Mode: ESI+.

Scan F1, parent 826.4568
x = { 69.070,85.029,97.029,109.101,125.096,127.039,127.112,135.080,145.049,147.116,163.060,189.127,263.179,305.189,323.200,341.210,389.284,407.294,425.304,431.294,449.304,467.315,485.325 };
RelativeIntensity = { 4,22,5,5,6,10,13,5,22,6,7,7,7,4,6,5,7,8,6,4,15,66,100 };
assignment = ["C5H9+","C4H5O2+","C5H5O2+","C8H13+","C8H13O+","C6H7O3+","C8H15O+","C9H11O+","C6H9O4+","C11H15+","C6H11O5+","C13H17O+","C20H23+","C22H25O+","C22H27O2+","C22H29O3+","C28H37O+","C28H39O2+","C28H41O3+","C30H39O2+","C30H41O3+","C30H43O4+","C30H45O5+"]
Annotation: C42H68NO15+; most likely C42H64O15 as [M+NH4]+. No structure assigned. Likely class: Steroids and steroid derivatives. Observed at 6.0 min.

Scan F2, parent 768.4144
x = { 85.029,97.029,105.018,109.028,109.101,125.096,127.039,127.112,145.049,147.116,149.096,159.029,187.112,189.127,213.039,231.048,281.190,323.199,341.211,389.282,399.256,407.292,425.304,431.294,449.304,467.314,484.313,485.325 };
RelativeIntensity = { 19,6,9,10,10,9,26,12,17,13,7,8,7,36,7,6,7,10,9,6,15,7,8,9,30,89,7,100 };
assignment = ["C4H5O2+","C5H5O2+","C3H5O4+","C6H5O2+","C8H13+","C8H13O+","C6H7O3+","C8H15O+","C6H9O4+","C11H15+","C10H13O+","C6H7O5+","C13H15O+","C13H17O+","C9H9O6+","","C20H25O+","","C22H29O3+","","C28H33NO+•","","C28H41O3+","","C30H41O3+","C30H43O4+","C22H46NO10+","C30H45O5+"]
Annotation: C39H62NO14+; most likely C39H58O14 as [M+NH4]+. No structure assigned. Observed at 6.1 min.

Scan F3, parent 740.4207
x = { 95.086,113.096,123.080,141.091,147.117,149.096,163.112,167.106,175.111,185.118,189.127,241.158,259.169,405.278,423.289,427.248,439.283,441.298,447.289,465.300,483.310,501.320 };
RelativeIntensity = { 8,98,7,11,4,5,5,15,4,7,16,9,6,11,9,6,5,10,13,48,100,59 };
assignment = ["C7H11+","C7H13O+","C8H11O+","C8H13O2+","C11H15+","C10H13O+","C11H15O+","C10H15O2+","C12H15O+","C10H17O3+","C13H17O+","C17H21O+","C17H23O2+","C28H37O2+","C28H39O3+","C26H35O5+","C28H39O4+","C28H41O4+","","","C30H43O5+","C30H45O6+"]
Annotation: C38H62NO13+; most likely C38H58O13 as [M+NH4]+. No structure assigned. Observed at 6.2 min.
Possible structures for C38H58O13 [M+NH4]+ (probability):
- Arvenin II, CC(=O)OC(C)(C)CCC(=O)C(C)(O)C1C(O)CC2(C)C3CC=C4C(CC(OC5OC(CO)C(O)C(O)C5O)C(=O)C4(C)C)C3(C)C(=O)CC12C (0.26)
- other (0.74)

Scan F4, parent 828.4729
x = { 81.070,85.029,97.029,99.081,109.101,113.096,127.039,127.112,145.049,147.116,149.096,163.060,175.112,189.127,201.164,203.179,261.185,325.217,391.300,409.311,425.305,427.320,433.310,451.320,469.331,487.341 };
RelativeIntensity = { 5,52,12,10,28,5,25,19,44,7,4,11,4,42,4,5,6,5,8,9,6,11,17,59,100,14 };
assignment = ["C6H9+","C4H5O2+","C5H5O2+","C6H11O+","C8H13+","C7H13O+","C6H7O3+","C8H15O+","C6H9O4+","C11H15+","C10H13O+","C6H11O5+","C12H15O+","C13H17O+","C15H21+","C15H23+","C17H25O2+","C22H29O2+","C28H39O+","C28H41O2+","C28H41O3+","C28H43O3+","C30H41O2+","C30H43O3+","C30H45O4+","C30H47O5+"]
Annotation: C42H70NO15+; most likely C42H66O15 as [M+NH4]+. No structure assigned. Observed at 6.2 min.

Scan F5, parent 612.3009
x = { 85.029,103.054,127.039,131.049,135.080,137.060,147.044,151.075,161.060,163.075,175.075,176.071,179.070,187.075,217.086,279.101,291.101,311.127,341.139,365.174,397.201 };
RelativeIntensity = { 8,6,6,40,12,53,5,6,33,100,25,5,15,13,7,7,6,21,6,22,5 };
assignment = ["C4H5O2+","C8H7+","C6H7O3+","C9H7O+","C9H11O+","C8H9O2+","C9H7O2+","C9H11O2+","C10H9O2+","C10H11O2+","C11H11O2+","C10H10NO2+","C10H11O3+","C12H11O2+","C13H13O3+","C18H15O3+","C19H15O3+","C19H19O4+","","",""]
Annotation: C30H46NO12+; most likely C30H42O12 as [M+NH4]+. No structure assigned. Observed at 6.2 min.

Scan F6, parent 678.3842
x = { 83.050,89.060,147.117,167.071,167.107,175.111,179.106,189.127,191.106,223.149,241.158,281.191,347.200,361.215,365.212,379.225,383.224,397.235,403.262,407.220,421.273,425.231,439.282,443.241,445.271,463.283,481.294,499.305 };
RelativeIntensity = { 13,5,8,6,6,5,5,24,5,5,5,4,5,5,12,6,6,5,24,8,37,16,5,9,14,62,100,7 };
assignment = ["C5H7O+","C4H9O2+","C11H15+","C9H11O3+","C10H15O2+","C12H15O+","C11H15O2+","C13H17O+","C12H15O2+","C17H19+","C17H21O+","C20H25O+","C24H27O2+","C25H29O2+","C24H29O3+","C25H31O3+","C24H31O4+","","","","C28H37O3+","C26H33O5+","","C26H35O6+","","","C30H41O5+","C30H43O6+"]
Annotation: C36H56NO11+; most likely C36H52O11 as [M+NH4]+. No structure assigned. Observed at 6.2 min.

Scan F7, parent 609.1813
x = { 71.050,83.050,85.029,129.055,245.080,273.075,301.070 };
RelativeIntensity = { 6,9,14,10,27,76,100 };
assignment = ["C4H7O+","C5H7O+","C4H5O2+","C6H9O3+","C14H13O4+","C15H13O5+","C16H13O6+"]
Annotation: Composition C28H33O15+; not identified further. Observed at 6.3 min.

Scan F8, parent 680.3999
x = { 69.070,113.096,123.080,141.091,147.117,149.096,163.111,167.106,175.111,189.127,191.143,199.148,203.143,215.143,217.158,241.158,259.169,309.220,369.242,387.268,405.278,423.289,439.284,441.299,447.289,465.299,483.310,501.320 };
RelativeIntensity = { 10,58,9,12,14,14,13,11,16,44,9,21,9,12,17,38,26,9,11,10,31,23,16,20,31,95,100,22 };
assignment = ["C5H9+","C7H13O+","C8H11O+","C8H13O2+","C11H15+","C10H13O+","C11H15O+","C10H15O2+","C12H15O+","C13H17O+","C13H19O+","C15H19+","C14H19O+","C15H19O+","C15H21O+","C17H21O+","C17H23O2+","","C24H33O3+","","","C28H39O3+","C28H39O4+","C28H41O4+","","","C30H43O5+","C30H45O6+"]
Annotation: C36H58NO11+; most likely C36H54O11 as [M+NH4]+. No structure assigned. Likely class: Steroids and steroid derivatives. Observed at 6.3 min.
Possible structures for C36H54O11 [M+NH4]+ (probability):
- C=C(C)CCC(=O)C(C)(O)C1C(O)CC2(C)C3CC=C4C(CC(OC5OC(CO)C(O)C(O)C5O)C(=O)C4(C)C)C3(C)C(=O)CC12C (in silico) (0.07)
- CC(C)(O)CCC(=O)C(C)(O)C1CCC2(C)C3CC=C4C(C=C(OC5OC(CO)C(O)C(O)C5O)C(=O)C4(C)C)C3(C)C(=O)CC12C (0.05)
- other (0.88)

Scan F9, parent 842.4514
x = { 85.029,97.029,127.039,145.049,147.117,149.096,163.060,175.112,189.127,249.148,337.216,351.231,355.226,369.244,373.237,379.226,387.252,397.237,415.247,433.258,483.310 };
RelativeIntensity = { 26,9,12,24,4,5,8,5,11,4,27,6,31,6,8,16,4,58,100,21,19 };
assignment = ["C4H5O2+","C5H5O2+","C6H7O3+","C6H9O4+","C11H15+","C10H13O+","C6H11O5+","C12H15O+","C13H17O+","C15H21O3+","C23H29O2+","C24H31O2+","C23H31O3+","C24H33O3+","C23H33O4+","C25H31O3+","C24H35O4+","C25H33O4+","C25H35O5+","C25H37O6+","C30H43O5+"]
Annotation: C42H68NO16+; most likely C42H64O16 as [M+NH4]+. No structure assigned. Likely class: Steroids and steroid derivatives. Observed at 6.3 min.

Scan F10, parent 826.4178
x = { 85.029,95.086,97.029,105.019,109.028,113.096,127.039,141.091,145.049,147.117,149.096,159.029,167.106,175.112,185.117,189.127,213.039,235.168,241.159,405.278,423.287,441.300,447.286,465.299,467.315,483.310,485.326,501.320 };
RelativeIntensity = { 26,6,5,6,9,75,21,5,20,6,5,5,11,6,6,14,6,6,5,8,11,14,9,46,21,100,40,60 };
assignment = ["C4H5O2+","C7H11+","C5H5O2+","C3H5O4+","C6H5O2+","C7H13O+","C6H7O3+","C8H13O2+","C6H9O4+","C11H15+","C10H13O+","C6H7O5+","C10H15O2+","C12H15O+","C10H17O3+","C13H17O+","C9H9O6+","","C17H21O+","C28H37O2+","","C28H41O4+","","C30H41O4+","C30H43O4+","C30H43O5+","C30H45O5+","C30H45O6+"]
Annotation: C41H64NO16+; most likely C41H60O16 as [M+NH4]+. No structure assigned. Observed at 6.4 min.

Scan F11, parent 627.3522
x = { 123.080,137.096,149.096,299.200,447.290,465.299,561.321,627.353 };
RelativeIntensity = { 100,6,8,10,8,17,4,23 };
assignment = ["C8H11O+","C9H13O+","C10H13O+","C20H27O2+","C30H39O3+","C30H41O4+","C35H45O6+ loss of CH6O3","precursor"]
Annotation: Composition C36H51O9+; not identified further. Observed at 6.4 min.

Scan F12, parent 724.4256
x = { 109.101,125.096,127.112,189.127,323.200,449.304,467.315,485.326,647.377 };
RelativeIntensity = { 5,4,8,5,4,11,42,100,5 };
assignment = ["C8H13+","C8H13O+","C8H15O+","C13H17O+","C22H27O2+","","C30H43O4+","C30H45O5+","C36H55O10+ loss of C2H7NO2"]
Annotation: C38H62NO12+; most likely C38H58O12 as [M+NH4]+. No structure assigned. Likely class: Steroids and steroid derivatives. Observed at 6.5 min.
Possible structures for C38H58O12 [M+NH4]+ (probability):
- CC(=O)OC(C)(C)CCC(=O)C(C)C1C(O)CC2(C)C3CC=C4C(CC(OC5OC(CO)C(O)C(O)C5O)C(=O)C4(C)C)C3(C)C(=O)CC12C (in silico) (0.19)
- CC(=O)OC(C)(C)C=CC(=O)C(C)(O)C1CCC2(C)C3CC=C4C(CC(OC5OC(CO)C(O)C(O)C5O)C(O)C4(C)C)C3(C)C(=O)CC12C (0.03)
- other (0.78)

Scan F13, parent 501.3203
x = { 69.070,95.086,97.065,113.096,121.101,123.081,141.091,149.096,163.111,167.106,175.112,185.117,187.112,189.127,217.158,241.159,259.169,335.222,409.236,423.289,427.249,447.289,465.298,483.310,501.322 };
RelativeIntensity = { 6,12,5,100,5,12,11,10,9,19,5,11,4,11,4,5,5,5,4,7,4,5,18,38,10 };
assignment = ["C5H9+","C7H11+","C6H9O+","C7H13O+","C9H13+","C8H11O+","C8H13O2+","C10H13O+","C11H15O+","C10H15O2+","C12H15O+","C10H17O3+","C13H15O+","C13H17O+","C15H21O+","C17H21O+","","C20H31O4+","","","","C30H39O3+ loss of 3 H2O","C30H41O4+ loss of 2 H2O","C30H43O5+ loss of H2O","precursor"]
Annotation: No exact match. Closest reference: Cucurbitacin IIb, CC(C)(O)CCC(=O)C(C)(O)C1C(O)CC2(C)C3CC=C4C(CC(O)C(O)C4(C)C)C3(C)C(=O)CC12C ([M+H-H2O]+ 503.3367), shifted by -2.0157 (-H2). Ion formula C30H45O6+. The link is tentative. Observed at 6.5 min.

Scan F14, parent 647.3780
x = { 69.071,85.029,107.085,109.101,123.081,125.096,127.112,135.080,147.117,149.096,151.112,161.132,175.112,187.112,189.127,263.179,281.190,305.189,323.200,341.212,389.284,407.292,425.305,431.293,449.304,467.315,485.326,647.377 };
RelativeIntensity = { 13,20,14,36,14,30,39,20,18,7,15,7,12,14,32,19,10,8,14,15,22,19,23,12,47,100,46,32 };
assignment = ["C5H9+","C4H5O2+","C8H11+","C8H13+","C8H11O+","C8H13O+","C8H15O+","C9H11O+","C11H15+","C10H13O+","C10H15O+","C12H17+","C12H15O+","C13H15O+","C13H17O+","C20H23+","C20H25O+","C22H25O+","C22H27O2+","C22H29O3+","C28H37O+","","C28H41O3+","","C30H41O3+","C30H43O4+","C30H45O5+","precursor"]
Annotation: Composition C36H55O10+; not identified further. Observed at 6.5 min.

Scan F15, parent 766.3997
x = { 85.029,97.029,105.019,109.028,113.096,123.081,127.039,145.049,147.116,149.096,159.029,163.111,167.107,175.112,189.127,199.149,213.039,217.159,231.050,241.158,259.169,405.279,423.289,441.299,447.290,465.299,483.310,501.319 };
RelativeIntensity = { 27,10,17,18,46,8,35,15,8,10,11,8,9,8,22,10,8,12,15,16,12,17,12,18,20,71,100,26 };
assignment = ["C4H5O2+","C5H5O2+","C3H5O4+","C6H5O2+","C7H13O+","C8H11O+","C6H7O3+","C6H9O4+","C11H15+","C10H13O+","C6H7O5+","C11H15O+","C10H15O2+","C12H15O+","C13H17O+","C15H19+","C9H9O6+","C15H21O+","C9H11O7+","C17H21O+","C17H23O2+","C28H37O2+","C28H39O3+","C28H41O4+","C30H39O3+","C30H41O4+","C30H43O5+",""]
Annotation: C39H60NO14+; most likely C39H56O14 as [M+NH4]+. No structure assigned. Observed at 6.5 min.

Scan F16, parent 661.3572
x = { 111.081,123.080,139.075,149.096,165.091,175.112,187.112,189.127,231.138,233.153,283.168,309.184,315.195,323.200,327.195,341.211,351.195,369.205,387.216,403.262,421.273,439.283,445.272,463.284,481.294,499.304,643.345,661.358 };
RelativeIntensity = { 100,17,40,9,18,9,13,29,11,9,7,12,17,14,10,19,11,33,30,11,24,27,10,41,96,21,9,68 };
assignment = ["C7H11O+","C8H11O+","C8H11O2+","C10H13O+","C10H13O2+","C12H15O+","C13H15O+","C13H17O+","C15H19O2+","C15H21O2+","C19H23O2+","C21H25O2+","C20H27O3+","C22H27O2+","C21H27O3+","C22H29O3+","C23H27O3+","C23H29O4+","C23H31O5+","C28H35O2+","C28H37O3+","C28H39O4+","","C30H39O4+","C30H41O5+","C30H43O6+","C36H51O10+ loss of H2O","precursor"]
Annotation: Composition C36H53O11+; not identified further. Observed at 6.5 min.

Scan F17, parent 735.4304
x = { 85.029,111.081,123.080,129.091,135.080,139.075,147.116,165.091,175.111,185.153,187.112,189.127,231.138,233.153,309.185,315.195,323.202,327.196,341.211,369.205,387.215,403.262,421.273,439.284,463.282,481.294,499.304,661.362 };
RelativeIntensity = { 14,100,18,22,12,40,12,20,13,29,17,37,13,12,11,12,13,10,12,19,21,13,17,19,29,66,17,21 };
assignment = ["C4H5O2+","C7H11O+","C8H11O+","C7H13O2+","C9H11O+","C8H11O2+","C11H15+","C10H13O2+","C12H15O+","C11H21O2+","C13H15O+","C13H17O+","C15H19O2+","C15H21O2+","C21H25O2+","C20H27O3+","C22H27O2+","C21H27O3+","C22H29O3+","C23H29O4+","C23H31O5+","C28H35O2+","C28H37O3+","C28H39O4+","","C30H41O5+","C30H43O6+","C36H53O11+ loss of C4H10O"]
Annotation: C40H63O12+; most likely C40H62O12 as [M+H]+. No structure assigned. Observed at 6.5 min.

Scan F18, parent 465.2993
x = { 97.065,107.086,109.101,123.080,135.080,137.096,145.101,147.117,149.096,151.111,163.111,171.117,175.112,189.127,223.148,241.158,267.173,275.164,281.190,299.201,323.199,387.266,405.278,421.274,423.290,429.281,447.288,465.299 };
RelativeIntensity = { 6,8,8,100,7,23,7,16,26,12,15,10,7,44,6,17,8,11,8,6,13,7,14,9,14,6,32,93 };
assignment = ["C6H9O+","C8H11+","C8H13+","C8H11O+","C9H11O+","C9H13O+","C11H13+","C11H15+","C10H13O+","C10H15O+","C11H15O+","C13H15+","C12H15O+","C13H17O+","C17H19+","C17H21O+","","C17H23O3+","C20H25O+","C20H27O2+","C22H27O2+","","C28H37O2+ loss of C2H4O2","C28H37O3+ loss of C2H4O","C28H39O3+ loss of C2H2O","C30H37O2+ loss of 2 H2O","C30H39O3+ loss of H2O","precursor"]
Annotation: Composition C30H41O4+; not identified further. Observed at 6.6 min.

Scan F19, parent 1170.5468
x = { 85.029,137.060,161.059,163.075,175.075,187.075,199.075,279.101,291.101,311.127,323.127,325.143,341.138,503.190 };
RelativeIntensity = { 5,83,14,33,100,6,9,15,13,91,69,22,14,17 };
assignment = ["C4H5O2+","C8H9O2+","C10H9O2+","C10H11O2+","C11H11O2+","C12H11O2+","C13H11O2+","C18H15O3+","C19H15O3+","C19H19O4+","C20H19O4+","C20H21O4+","C20H21O5+","C26H31O10+"]
Annotation: C60H84NO22+; most likely C30H40O11 as [2M+NH4]+. No structure assigned. This ion alone may not settle the call. Observed at 6.7 min.

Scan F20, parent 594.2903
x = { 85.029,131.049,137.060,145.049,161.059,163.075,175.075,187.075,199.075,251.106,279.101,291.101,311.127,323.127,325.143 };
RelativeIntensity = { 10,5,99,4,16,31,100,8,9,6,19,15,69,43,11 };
assignment = ["C4H5O2+","C9H7O+","C8H9O2+","C6H9O4+","C10H9O2+","C10H11O2+","C11H11O2+","C12H11O2+","C13H11O2+","C17H15O2+","C18H15O3+","C19H15O3+","C19H19O4+","C20H19O4+","C20H21O4+"]
Annotation: C30H44NO11+; most likely C30H40O11 as [M+NH4]+. No structure assigned. Observed at 6.7 min.
Possible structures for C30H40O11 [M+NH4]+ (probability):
- CCCCOCC=Cc1cc(OC)c2c(c1)C(CO)C(c1ccc(OC3OC(CO)C(O)C(O)C3O)c(OC)c1)O2 (in silico) (0.12)
- other (0.88)

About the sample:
Organism or sample type: Veronicastrum virginicum
Mass spectrometer: Orbitrap Fusion
Material: stem
Setting: botanical garden, adult live plants
Title: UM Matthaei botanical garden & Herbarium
Keywords: Plant peptides
MassIVE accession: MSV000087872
